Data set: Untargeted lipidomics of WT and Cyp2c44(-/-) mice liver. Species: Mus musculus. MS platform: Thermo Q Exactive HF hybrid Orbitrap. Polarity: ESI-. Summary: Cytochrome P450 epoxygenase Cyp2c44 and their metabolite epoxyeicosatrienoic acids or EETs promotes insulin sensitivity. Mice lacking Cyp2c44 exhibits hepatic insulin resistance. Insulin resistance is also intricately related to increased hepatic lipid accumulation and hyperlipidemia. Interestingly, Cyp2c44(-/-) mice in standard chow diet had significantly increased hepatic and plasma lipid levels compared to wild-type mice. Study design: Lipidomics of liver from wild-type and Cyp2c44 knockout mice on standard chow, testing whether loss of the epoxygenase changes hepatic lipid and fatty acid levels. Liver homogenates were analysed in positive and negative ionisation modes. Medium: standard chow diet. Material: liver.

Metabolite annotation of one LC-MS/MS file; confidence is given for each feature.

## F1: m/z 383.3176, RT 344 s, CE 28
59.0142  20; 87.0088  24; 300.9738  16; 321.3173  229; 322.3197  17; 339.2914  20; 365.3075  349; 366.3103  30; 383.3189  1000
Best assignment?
Ion C23H43O4-, likely [M-H]- of C23H44O4; structure open. Class: Fatty Acyls.
Assigned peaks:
  m/z 383.3189 precursor
  m/z 365.3075 C23H41O3- (loss of H2O)
  m/z 339.2914 C21H39O3- (loss of C2H4O)
  m/z 321.3173 C22H41O- (loss of CH2O3)
  m/z 87.0088 C3H3O3-
  m/z 59.0142 C2H3O2-

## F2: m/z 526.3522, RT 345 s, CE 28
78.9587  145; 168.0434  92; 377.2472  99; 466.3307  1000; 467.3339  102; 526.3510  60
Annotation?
Composition C25H53NO8P-; not identified further.
Assigned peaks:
  m/z 526.3510 precursor
  m/z 466.3307 C23H49NO6P- (loss of C2H4O2)
  m/z 377.2472 C19H38O5P-
  m/z 168.0434 C4H11NO4P-
  m/z 78.9587 O3P-

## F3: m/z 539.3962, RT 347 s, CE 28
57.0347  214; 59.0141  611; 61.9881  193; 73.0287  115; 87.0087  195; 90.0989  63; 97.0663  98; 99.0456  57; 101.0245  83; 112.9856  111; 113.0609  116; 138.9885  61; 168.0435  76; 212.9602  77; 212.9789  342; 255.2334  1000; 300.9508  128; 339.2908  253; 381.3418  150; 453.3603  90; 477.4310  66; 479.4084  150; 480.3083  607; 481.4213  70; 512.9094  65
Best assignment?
Composition C31H55O7-; not identified further. Another ion of the same compound would help confirm this.
Assigned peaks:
  m/z 453.3603 C27H49O5- (loss of C4H6O2)
  m/z 339.2908 C21H39O3-
  m/z 255.2334 C16H31O2-
  m/z 138.9885 C2H3O7-
  m/z 113.0609 C6H9O2-
  m/z 101.0245 C4H5O3-
  m/z 99.0456 C5H7O2-
  m/z 97.0663 C6H9O-
  m/z 87.0087 C3H3O3-
  m/z 73.0287 C3H5O2-
  m/z 59.0141 C2H3O2-
  m/z 57.0347 C3H5O-

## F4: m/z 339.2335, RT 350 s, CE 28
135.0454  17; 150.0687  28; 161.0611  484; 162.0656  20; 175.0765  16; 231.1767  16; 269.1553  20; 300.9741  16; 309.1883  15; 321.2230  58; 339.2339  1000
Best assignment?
Composition C23H31O2-; not identified further.
Assigned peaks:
  m/z 339.2339 precursor
  m/z 321.2230 C23H29O- (loss of H2O)
  m/z 269.1553 C18H21O2- (loss of C5H10)
  m/z 161.0611 C10H9O2-

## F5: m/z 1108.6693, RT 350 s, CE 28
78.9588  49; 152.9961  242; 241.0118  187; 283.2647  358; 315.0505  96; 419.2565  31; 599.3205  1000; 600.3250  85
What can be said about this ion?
Unassigned.

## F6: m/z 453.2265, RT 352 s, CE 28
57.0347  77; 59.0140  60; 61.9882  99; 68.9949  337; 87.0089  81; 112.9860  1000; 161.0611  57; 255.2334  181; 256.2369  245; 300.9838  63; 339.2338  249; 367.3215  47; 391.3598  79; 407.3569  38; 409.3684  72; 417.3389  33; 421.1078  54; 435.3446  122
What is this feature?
Composition C25H32F3O4-; not identified further. Another ion of the same compound would help confirm this.
Assigned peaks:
  m/z 161.0611 C10H9O2-
  m/z 112.9860 C2F3O2-
  m/z 87.0089 C3H3O3-
  m/z 59.0140 C2H3O2-
  m/z 57.0347 C3H5O-

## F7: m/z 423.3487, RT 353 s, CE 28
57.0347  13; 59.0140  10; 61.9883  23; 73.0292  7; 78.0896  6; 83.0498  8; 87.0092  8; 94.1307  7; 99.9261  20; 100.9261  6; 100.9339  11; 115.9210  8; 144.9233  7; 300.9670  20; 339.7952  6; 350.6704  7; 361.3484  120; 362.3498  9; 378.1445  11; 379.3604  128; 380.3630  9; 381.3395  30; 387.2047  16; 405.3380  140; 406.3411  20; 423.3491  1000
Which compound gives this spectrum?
Composition C26H47O4-; not identified further.
Assigned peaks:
  m/z 423.3491 precursor
  m/z 405.3380 C26H45O3- (loss of H2O)
  m/z 381.3395 C24H45O3- (loss of C2H2O)
  m/z 361.3484 C25H45O- (loss of CH2O3)
  m/z 87.0092 C3H3O3-
  m/z 83.0498 C5H7O-
  m/z 73.0292 C3H5O2-
  m/z 59.0140 C2H3O2-
  m/z 57.0347 C3H5O-

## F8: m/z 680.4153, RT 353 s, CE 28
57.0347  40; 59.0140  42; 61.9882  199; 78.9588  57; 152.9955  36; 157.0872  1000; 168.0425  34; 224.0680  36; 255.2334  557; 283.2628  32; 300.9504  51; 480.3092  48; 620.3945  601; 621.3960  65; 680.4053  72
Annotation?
Composition C33H63NO11P-; not identified further. Class: Glycerophospholipids.
Assigned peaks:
  m/z 620.3945 C31H59NO9P- (loss of C2H4O2)
  m/z 480.3092 C23H47NO7P-
  m/z 255.2334 C16H31O2-
  m/z 157.0872 C8H13O3-
  m/z 78.9588 O3P-
  m/z 59.0140 C2H3O2-
  m/z 57.0347 C3H5O-

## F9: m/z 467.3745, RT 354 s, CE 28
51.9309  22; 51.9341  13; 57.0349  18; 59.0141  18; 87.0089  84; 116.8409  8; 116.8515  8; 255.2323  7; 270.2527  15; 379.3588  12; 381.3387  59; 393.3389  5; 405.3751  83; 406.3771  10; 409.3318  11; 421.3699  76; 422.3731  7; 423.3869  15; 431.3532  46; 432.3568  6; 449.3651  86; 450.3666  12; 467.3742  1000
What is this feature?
Composition C28H51O5-; not identified further.
Assigned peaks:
  m/z 467.3742 precursor
  m/z 449.3651 C28H49O4- (loss of H2O)
  m/z 431.3532 C28H47O3- (loss of 2 H2O)
  m/z 421.3699 C27H49O3- (loss of CH2O2)
  m/z 409.3318 C25H45O4- (loss of C3H6O)
  m/z 405.3751 C27H49O2- (loss of CH2O3)
  m/z 393.3389 C25H45O3- (loss of C3H6O2)
  m/z 381.3387 C24H45O3- (loss of C4H6O2)
  m/z 379.3588 C25H47O2- (loss of C3H4O3)
  m/z 87.0089 C3H3O3-
  m/z 59.0141 C2H3O2-
  m/z 57.0349 C3H5O-

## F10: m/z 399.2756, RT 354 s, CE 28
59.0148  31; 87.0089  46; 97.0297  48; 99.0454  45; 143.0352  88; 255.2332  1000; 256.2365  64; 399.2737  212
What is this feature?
Composition C22H39O6-; not identified further.
Assigned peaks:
  m/z 399.2737 precursor
  m/z 255.2332 C16H31O2-
  m/z 143.0352 C6H7O4-
  m/z 99.0454 C5H7O2-
  m/z 97.0297 C5H5O2-
  m/z 87.0089 C3H3O3-

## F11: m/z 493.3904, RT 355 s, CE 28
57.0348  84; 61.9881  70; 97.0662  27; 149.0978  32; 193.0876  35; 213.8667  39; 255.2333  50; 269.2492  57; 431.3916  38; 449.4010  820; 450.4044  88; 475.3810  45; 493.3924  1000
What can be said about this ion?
Composition C30H53O5-; not identified further.
Assigned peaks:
  m/z 493.3924 precursor
  m/z 475.3810 C30H51O4- (loss of H2O)
  m/z 449.4010 C29H53O3- (loss of CO2)
  m/z 431.3916 C29H51O2- (loss of CH2O3)
  m/z 269.2492 C17H33O2-
  m/z 255.2333 C16H31O2-
  m/z 193.0876 C11H13O3-
  m/z 57.0348 C3H5O-

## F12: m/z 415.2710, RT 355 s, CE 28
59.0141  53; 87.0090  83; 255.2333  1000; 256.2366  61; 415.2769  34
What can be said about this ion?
Tentative composition C22H39O7-.
Assigned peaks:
  m/z 255.2333 C16H31O2-
  m/z 87.0090 C3H3O3-
  m/z 59.0141 C2H3O2-

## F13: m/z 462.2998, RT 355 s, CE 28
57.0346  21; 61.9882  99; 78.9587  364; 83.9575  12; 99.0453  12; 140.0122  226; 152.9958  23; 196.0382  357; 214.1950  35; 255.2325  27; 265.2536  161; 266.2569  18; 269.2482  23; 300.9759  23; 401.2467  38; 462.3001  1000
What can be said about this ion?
Composition C23H45NO6P-; not identified further.
Assigned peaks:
  m/z 462.3001 precursor
  m/z 401.2467 C21H38O5P- (loss of C2H7NO)
  m/z 269.2482 C17H33O2-
  m/z 265.2536 C18H33O-
  m/z 255.2325 C16H31O2-
  m/z 196.0382 C5H11NO5P-
  m/z 152.9958 C3H6O5P-
  m/z 140.0122 C2H7NO4P-
  m/z 78.9587 O3P-
  m/z 57.0346 C3H5O-

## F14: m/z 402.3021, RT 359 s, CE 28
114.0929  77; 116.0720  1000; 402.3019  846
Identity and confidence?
Ion C25H40NO3-, likely [M-H]- of C25H41NO3; structure open.
Assigned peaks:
  m/z 402.3019 precursor
  m/z 116.0720 C5H10NO2-
  m/z 114.0929 C6H12NO-

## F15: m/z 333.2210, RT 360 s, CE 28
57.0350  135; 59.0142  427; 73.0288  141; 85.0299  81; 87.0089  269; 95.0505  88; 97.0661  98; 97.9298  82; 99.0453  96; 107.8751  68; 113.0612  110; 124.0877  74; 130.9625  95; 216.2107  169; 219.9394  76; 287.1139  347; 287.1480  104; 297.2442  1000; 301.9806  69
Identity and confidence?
Ion C18H34ClO3-, likely [M+Cl]- of C18H34O3; structure open.
Assigned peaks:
  m/z 297.2442 C18H33O3- (loss of HCl)
  m/z 113.0612 C6H9O2-
  m/z 99.0453 C5H7O2-
  m/z 97.0661 C6H9O-
  m/z 95.0505 C6H7O-
  m/z 87.0089 C3H3O3-
  m/z 85.0299 C4H5O2-
  m/z 73.0288 C3H5O2-
  m/z 59.0142 C2H3O2-
  m/z 57.0350 C3H5O-
Chance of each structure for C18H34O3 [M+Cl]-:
  FA 18:1+1O, CCCCCCCCC1OC1CCCCCCCC(=O)O, p=0.22
  5-[(1R)-1-hydroxytetradecyl]oxolan-2-one, CCCCCCCCCCCCCC(O)C1CCC(=O)O1, p=0.10
  7-[(1R)-1-hydroxydodecyl]oxepan-2-one, CCCCCCCCCCCC(O)C1CCCCC(=O)O1, p=0.05
  CCCCCCCCCCCCCC1CC(O)CC(=O)O1 (in silico), p=0.04
  not listed, p=0.59

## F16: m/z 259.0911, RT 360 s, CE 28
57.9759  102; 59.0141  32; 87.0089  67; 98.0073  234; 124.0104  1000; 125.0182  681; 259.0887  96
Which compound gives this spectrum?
Precursor ion composition C14H15N2OS-; no structure assigned.
Assigned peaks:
  m/z 259.0887 precursor
  m/z 125.0182 C5H5N2S-
  m/z 124.0104 C5H4N2S-•
  m/z 98.0073 C4H4NS-
  m/z 57.9759 CNS-

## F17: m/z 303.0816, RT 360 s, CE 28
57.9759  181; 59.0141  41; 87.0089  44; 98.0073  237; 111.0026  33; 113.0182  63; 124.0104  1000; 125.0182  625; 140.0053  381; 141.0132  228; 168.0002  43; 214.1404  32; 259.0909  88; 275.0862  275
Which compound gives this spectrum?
Level 4: C15H15N2O3S-.
Assigned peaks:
  m/z 275.0862 C14H15N2O2S- (loss of CO)
  m/z 259.0909 C14H15N2OS- (loss of CO2)
  m/z 141.0132 C5H5N2OS-
  m/z 140.0053 C5H4N2OS-•
  m/z 125.0182 C5H5N2S-
  m/z 124.0104 C5H4N2S-•
  m/z 113.0182 C4H5N2S-
  m/z 98.0073 C4H4NS-
  m/z 87.0089 C3H3O3-
  m/z 59.0141 C2H3O2-
  m/z 57.9759 CNS-

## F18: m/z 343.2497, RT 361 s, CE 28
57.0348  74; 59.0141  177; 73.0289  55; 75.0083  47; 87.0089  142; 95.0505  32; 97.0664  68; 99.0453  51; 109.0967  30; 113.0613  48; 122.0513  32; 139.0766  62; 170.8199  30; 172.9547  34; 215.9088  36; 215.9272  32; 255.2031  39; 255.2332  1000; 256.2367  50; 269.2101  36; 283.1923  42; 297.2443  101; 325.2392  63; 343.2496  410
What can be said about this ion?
Composition C19H35O5-; not identified further.
Assigned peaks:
  m/z 343.2496 precursor
  m/z 325.2392 C19H33O4- (loss of H2O)
  m/z 297.2443 C18H33O3- (loss of CH2O2)
  m/z 283.1923 C16H27O4- (loss of C3H8O)
  m/z 255.2332 C16H31O2- (loss of C3H4O3)
  m/z 139.0766 C8H11O2-
  m/z 113.0613 C6H9O2-
  m/z 99.0453 C5H7O2-
  m/z 97.0664 C6H9O-
  m/z 87.0089 C3H3O3-
  m/z 75.0083 C2H3O3-
  m/z 73.0289 C3H5O2-
  m/z 59.0141 C2H3O2-
  m/z 57.0348 C3H5O-
